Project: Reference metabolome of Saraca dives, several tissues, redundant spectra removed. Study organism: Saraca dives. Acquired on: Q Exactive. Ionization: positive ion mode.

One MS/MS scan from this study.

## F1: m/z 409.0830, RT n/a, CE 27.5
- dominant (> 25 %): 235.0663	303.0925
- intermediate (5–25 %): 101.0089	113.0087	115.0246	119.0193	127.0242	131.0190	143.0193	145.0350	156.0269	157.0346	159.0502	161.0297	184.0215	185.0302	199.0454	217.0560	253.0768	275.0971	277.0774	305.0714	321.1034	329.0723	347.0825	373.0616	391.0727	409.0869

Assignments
F1 (409.0830): Level 4: C19H15F3N2O3S | [M+H]+.
